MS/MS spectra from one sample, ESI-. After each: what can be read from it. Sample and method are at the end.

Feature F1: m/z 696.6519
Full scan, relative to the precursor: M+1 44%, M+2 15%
53.0339 46
159.8352 46
219.0038 104
225.0083 50
277.0360 46
541.5213 61 C34H69O4-
650.6442 999 C42H84NO3-
Annotation: Ion formula C43H86NO5-; adduct and structure open. Class: Sphingolipids. (p = 0.98). RT = 1455 s Energy setting: 21.5.

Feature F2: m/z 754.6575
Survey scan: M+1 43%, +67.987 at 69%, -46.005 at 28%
120.0540 21
256.7549 21
411.3865 27
708.6516 999 C44H86NO5-
Annotation: Ion formula C45H88NO7-; adduct and structure open. Class: Sphingolipids. (p = 0.92). RT = 1372 s Energy setting: 21.5.

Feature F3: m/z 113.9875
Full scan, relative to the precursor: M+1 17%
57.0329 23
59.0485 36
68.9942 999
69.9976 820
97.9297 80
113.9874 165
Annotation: Unassigned. RT = 1365 s Energy setting: 21.5.

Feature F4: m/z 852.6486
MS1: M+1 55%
221.1689 30
233.0021 30
277.2172 999 C18H29O2-
281.8788 28
395.3897 257 C26H51O2-
396.4639 31
430.3056 31
504.5892 32
592.4317 94
694.4543 35
852.6488 593 precursor
Annotation: C49H91NO8P-; most likely C49H92NO8P as [M-H]-. No structure assigned. Class: Glycerophospholipids. (p = 0.99). RT = 1395 s Energy setting: 21.5.

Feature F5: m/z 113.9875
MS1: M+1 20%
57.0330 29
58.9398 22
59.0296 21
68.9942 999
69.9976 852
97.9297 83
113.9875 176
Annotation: No confident match or formula. RT = 1417 s Energy setting: 21.5.

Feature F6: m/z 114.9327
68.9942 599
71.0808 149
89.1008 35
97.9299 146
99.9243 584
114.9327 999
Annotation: Not annotated. RT = 1324 s Energy setting: 21.5.

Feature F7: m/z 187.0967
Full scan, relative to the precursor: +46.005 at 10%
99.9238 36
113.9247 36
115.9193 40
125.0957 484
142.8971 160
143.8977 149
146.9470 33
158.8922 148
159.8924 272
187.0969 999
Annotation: No annotation. RT = 1324 s Energy setting: 21.5.

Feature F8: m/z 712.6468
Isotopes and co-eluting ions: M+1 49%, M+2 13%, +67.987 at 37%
74.0730 50
185.2282 22
314.9804 23
410.4033 33
422.3997 38
474.0401 26
508.6125 21
666.6401 999 C42H84NO4-
Annotation: Ion formula C43H86NO6-; adduct and structure open. Class: Sphingolipids. (p = 1.00). RT = 1361 s Energy setting: 21.5.

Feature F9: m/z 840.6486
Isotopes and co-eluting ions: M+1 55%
279.2328 999 C18H31O2-
381.3736 307 C25H49O2-
578.4180 74 C30H61NO7P-
840.6489 656 precursor
Annotation: phosphatidylethanolamine; PE 18:2_25:0; C48H92NO8P; [M-H]-. RT = 1408 s Energy setting: 21.5.

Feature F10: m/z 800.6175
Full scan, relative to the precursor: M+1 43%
88.9600 33
97.9821 28
281.2485 999 C18H33O2-
339.3264 259 C22H43O2-
435.9717 33
482.4919 34
536.3674 83
546.4937 29
800.6172 498 precursor
Annotation: C45H87NO8P-; most likely C45H88NO8P as [M-H]-. No structure assigned. Class: Glycerophospholipids. (p = 1.00). RT = 1307 s Energy setting: 21.5.

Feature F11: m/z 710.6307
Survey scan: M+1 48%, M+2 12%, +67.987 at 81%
265.2171 23
367.3578 41 C24H47O2-
410.4005 34
422.4003 47 C27H52NO2-
664.6248 999 C42H82NO4-
Annotation: Ion formula C43H84NO6-; adduct and structure open. Class: Sphingolipids. (p = 1.00). RT = 1293 s Energy setting: 21.5.

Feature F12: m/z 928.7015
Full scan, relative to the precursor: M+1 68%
81.9990 28
124.8852 33
124.8952 27
154.8573 29
279.2330 558 C18H31O2-
381.3730 175 C25H49O2-
475.8425 36
606.4539 60
630.8679 38
868.5104 62
868.6800 999 C50H95NO8P-
Annotation: Level 3: PC 18:2_25:0 | C51H98NO8P | [M+HCOO]-. RT = 1375 s Energy setting: 21.5.

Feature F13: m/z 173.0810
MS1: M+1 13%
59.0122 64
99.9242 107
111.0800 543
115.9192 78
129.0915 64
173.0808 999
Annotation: No confident match or formula. RT = 1414 s Energy setting: 21.5.

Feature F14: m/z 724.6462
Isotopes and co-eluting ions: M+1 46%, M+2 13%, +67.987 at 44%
381.3725 28
424.4140 30
436.4154 55 C28H54NO2-
544.6226 20
678.6404 999 C43H84NO4-
Annotation: Ion formula C44H86NO6-; adduct and structure open. Class: Sphingolipids. (p = 1.00). RT = 1369 s Energy setting: 21.5.

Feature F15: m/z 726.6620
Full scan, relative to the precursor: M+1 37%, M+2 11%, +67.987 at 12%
196.8574 22
366.1730 21
422.3977 39
426.9688 25
546.1752 24
680.6562 999 C43H86NO4-
Annotation: Ion formula C44H88NO6-; adduct and structure open. Class: Sphingolipids. (p = 0.93). RT = 1394 s Energy setting: 21.5.

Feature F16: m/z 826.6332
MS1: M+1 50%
279.2328 999 C18H31O2-
367.3580 290 C24H47O2-
564.4031 72 C29H59NO7P-
826.6332 636 precursor
Annotation: phosphatidylethanolamine; PE 18:2_24:0; C47H90NO8P; [M-H]-. RT = 1351 s Energy setting: 21.5.

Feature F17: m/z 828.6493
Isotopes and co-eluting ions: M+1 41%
97.9069 36
148.8729 40
242.7788 38
244.0459 37
281.2484 999 C18H33O2-
310.9890 39
333.3540 38
347.9210 37
367.3575 279 C24H47O2-
564.4004 52
653.0790 48
828.6472 666 precursor
Annotation: C47H91NO8P-; most likely C47H92NO8P as [M-H]-. No structure assigned. Class: Glycerophospholipids. (p = 0.98). RT = 1431 s Energy setting: 21.5.

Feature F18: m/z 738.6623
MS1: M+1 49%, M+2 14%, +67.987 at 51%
76.9635 50
200.0549 24
395.3885 32
399.8083 26
416.9842 31
438.4290 38
525.0675 27
692.6564 999 C44H86NO4-
Annotation: Ion formula C45H88NO6-; adduct and structure open. Class: Sphingolipids. (p = 1.00). RT = 1422 s Energy setting: 21.5.

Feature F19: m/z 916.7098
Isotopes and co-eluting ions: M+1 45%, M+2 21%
71.0122 93
89.0231 195
101.0228 88
113.0231 48
119.0335 150
179.0553 91 C6H11O6-
375.1230 41
466.4253 278 C29H56NO3-
580.8416 37
608.4639 37
608.9421 39
611.6087 47
870.7042 999 C50H96NO10-
Annotation: Ion formula C51H98NO12-; adduct and structure open. Class: Sphingolipids. (p = 0.98). RT = 1299 s Energy setting: 21.5.

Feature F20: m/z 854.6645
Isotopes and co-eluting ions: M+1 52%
94.9655 32
158.9744 60
279.2329 999 C18H31O2-
279.2650 23
395.3889 282 C26H51O2-
395.4370 25
458.2677 26
592.4353 63 C31H63NO7P-
854.6638 644 precursor
Annotation: C49H93NO8P-; most likely C49H94NO8P as [M-H]-. No structure assigned. Class: Glycerophospholipids. (p = 0.98). RT = 1469 s Energy setting: 21.5.

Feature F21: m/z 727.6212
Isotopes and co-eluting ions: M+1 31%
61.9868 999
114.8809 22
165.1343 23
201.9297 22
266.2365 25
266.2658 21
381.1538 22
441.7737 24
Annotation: No confident match or formula. RT = 1294 s Energy setting: 21.5.

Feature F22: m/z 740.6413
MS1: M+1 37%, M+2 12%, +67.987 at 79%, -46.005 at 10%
139.9225 20
239.1885 30
252.9668 25
397.3652 34
694.6359 999 C43H84NO5-
Annotation: Ion formula C44H86NO7-; adduct and structure open. Class: Sphingolipids. (p = 0.95). RT = 1309 s Energy setting: 21.5.

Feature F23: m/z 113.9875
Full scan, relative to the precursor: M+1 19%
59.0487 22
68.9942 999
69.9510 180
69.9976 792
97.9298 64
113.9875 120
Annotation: Not annotated. RT = 1407 s Energy setting: 21.5.

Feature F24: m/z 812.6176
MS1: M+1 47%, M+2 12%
158.9744 32
279.2328 999 C18H31O2-
353.3425 301 C23H45O2-
550.3874 76 C28H57NO7P-
812.6176 589 precursor
Annotation: [M-H]- of PE 18:2_23:0, C46H88NO8P (rule-based lipid annotation). RT = 1288 s Energy setting: 21.5.

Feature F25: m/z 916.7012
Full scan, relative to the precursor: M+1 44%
88.0198 32
281.2487 679 C18H33O2-
367.3569 177 C24H47O2-
611.6372 32
629.0275 31
653.7694 39
856.6791 999 C49H95NO8P-
869.2743 38
Annotation: Level 3: PC 18:1_24:0 | C50H98NO8P | [M+HCOO]-. RT = 1403 s Energy setting: 21.5.

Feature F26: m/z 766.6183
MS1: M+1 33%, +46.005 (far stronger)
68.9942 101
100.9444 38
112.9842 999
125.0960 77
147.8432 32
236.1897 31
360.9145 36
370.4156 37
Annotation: Not annotated. RT = 1290 s Energy setting: 21.5.

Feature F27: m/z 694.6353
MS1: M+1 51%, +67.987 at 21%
233.2651 147
279.2325 135 C18H31O2-
403.1922 164
648.6281 999 C42H82NO3-
648.7309 182
Annotation: Ion formula C43H84NO5-; adduct and structure open. Class: Sphingolipids. (p = 0.90). RT = 1327 s Energy setting: 21.5.

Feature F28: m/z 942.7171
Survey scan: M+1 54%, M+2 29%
98.0739 35
98.0807 58
279.2328 571 C18H31O2-
395.3889 175 C26H51O2-
620.4657 52 C33H67NO7P-
882.5188 35
882.6950 999 C51H97NO8P-
Annotation: Lipid: PC 18:2_26:0 (C52H100NO8P, [M+HCOO]-). RT = 1437 s Energy setting: 21.5.

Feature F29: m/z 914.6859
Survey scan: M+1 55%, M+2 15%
94.9657 56
279.2329 605 C18H31O2-
367.3579 186 C24H47O2-
592.4362 63 C31H63NO7P-
854.6641 999 C49H93NO8P-
855.6644 22
Annotation: [M+HCOO]- of PC 18:2_24:0, C50H96NO8P (rule-based lipid annotation). RT = 1320 s Energy setting: 21.5.

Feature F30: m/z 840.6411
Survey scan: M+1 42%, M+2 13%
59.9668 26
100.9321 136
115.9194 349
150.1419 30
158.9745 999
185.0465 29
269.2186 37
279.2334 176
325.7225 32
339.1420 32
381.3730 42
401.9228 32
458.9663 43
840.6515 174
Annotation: No annotation. RT = 1397 s Energy setting: 21.5.

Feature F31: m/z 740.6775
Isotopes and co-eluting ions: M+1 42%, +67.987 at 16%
68.9059 23
395.3876 36
438.4329 55
450.4324 48 C29H56NO2-
659.0421 22
694.6720 999 C44H88NO4-
Annotation: Ion formula C45H90NO6-; adduct and structure open. Class: Sphingolipids. (p = 1.00). RT = 1471 s Energy setting: 21.5.

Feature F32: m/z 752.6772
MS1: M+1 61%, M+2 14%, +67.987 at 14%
55.8971 27
127.8544 27
431.4311 32
603.4361 38
706.6723 999 C45H88NO4-
Annotation: Ion formula C46H90NO6-; adduct and structure open. Class: Sphingolipids. (p = 0.93). RT = 1458 s Energy setting: 21.5.

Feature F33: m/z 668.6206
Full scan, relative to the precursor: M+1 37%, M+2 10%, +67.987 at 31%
52.0074 54
63.9367 54
73.9197 59
135.0030 70
237.1072 59
251.2752 60 C18H35-
544.9606 66
596.6682 74
622.6149 999 C40H80NO3-
Annotation: Ion formula C41H82NO5-; adduct and structure open. Class: Sphingolipids. (p = 0.91). RT = 1331 s Energy setting: 21.5.

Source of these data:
Sample origin: Solanum lycopersicum
Mass spectrometer: Thermo Q Exactive Plus Orbitrap
Sample metadata: material: roots; strain: Moneymaker; method: C30 reversed phase, negative mode; extract: isopropanol/chloroform/methanol lipid extraction; treatment: hypoxia (48 h waterlogging)
Title: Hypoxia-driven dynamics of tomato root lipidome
